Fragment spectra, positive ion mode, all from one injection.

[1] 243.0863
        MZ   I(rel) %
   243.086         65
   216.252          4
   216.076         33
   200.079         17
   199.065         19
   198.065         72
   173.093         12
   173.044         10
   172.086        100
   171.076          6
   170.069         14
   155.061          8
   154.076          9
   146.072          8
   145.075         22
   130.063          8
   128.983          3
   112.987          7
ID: Assigned ions: 216.076 C11H10N3O2+, 198.065 C11H8N3O+, 172.086 C10H10N3+. [M+H]+ of lumichrome (C12H10N4O2); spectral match. Cc1cc2nc3nc(O)nc(O)c3nc2cc1C. Class: Pteridines and derivatives. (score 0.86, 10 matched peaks). Observed at 202 s.

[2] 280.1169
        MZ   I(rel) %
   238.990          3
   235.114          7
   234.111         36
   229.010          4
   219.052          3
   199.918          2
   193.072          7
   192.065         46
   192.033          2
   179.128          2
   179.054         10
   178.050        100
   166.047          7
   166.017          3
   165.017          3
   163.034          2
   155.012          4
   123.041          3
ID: Fragments: 234.111 C13H16NO3+, 192.065 C10H10NO3+, 178.050 C9H8NO3+. Likely formula C14H17NO5 ([M+H]+, ion C14H18NO5+). Likely class: Carboxylic acids and derivatives. Confidence 0.98. Observed at 215 s.
Candidates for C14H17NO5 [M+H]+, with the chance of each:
CC(C)CC(C(=O)O)N1Cc2c(O)cc(O)cc2C1=O (in silico) (22%)
not listed (78%)

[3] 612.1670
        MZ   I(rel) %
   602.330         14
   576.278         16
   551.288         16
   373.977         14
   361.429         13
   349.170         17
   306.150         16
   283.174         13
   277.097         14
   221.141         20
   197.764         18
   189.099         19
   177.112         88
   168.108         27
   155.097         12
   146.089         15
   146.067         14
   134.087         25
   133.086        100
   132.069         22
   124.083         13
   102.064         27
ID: Unknown. Observed at 270 s.

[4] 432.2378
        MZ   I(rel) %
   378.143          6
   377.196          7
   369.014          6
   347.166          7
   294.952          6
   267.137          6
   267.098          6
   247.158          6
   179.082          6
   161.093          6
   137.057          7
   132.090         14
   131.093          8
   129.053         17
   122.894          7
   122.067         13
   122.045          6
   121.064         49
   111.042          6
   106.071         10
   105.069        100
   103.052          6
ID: Fragment formulas: 129.053 C6H9O3+, 121.064 C8H9O+, 105.069 C8H9+. Likely formula C24H30O6 ([M+NH4]+, ion C24H34NO6+). Confidence 0.93. Observed at 300 s.

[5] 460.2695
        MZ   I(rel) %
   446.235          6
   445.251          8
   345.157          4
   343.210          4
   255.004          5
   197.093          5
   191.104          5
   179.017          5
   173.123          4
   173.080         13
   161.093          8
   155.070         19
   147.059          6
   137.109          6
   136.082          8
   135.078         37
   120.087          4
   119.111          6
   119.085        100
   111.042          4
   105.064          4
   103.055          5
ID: Fragments: 343.210 C18H31O6+, 173.080 C8H13O4+, 155.070 C8H11O3+, 119.085 C9H11+, 103.055 C8H7+. Ion formula C26H38NO6+; adduct and structure open. Confidence 0.98. Observed at 325 s.

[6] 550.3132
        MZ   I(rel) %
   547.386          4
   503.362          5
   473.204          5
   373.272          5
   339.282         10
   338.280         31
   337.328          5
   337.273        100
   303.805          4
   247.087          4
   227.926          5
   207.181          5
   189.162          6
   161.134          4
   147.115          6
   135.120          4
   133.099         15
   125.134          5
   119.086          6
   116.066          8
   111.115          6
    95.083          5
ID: No confident match or formula. Observed at 354 s.

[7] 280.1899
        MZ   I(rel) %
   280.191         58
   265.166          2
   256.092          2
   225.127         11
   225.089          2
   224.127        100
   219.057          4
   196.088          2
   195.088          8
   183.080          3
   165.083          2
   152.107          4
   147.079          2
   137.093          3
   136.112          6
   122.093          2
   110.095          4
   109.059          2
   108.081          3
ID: Main product ions: 224.127 C12H18NO3+, 136.112 C9H14N+. Likely formula C16H25NO3 ([M+H]+, ion C16H26NO3+). Confidence 0.93. Observed at 359 s.

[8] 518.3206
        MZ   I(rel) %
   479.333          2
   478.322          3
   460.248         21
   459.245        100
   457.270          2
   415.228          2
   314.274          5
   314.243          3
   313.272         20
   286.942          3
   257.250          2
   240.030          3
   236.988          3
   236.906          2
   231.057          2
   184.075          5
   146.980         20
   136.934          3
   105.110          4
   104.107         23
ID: Assigned ions: 459.245 C21H41NaO7P+, 313.272 C19H37O3+, 184.075 C12H10NO+, 146.980 C2H5NaO4P+, 104.107 C5H14NO+. [M+Na]+ of LPC 16:0, C24H50NO7P. Confidence 0.94. Observed at 361 s.

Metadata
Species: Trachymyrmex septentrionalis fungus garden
Instrument: maXis
Material: fungus garden
Method: C18 UHPLC, maXis Q-TOF ESI
Extract: DCM:MeOH 2:1
Title: 20180213 NSF FGA metadata MassIVE
MassIVE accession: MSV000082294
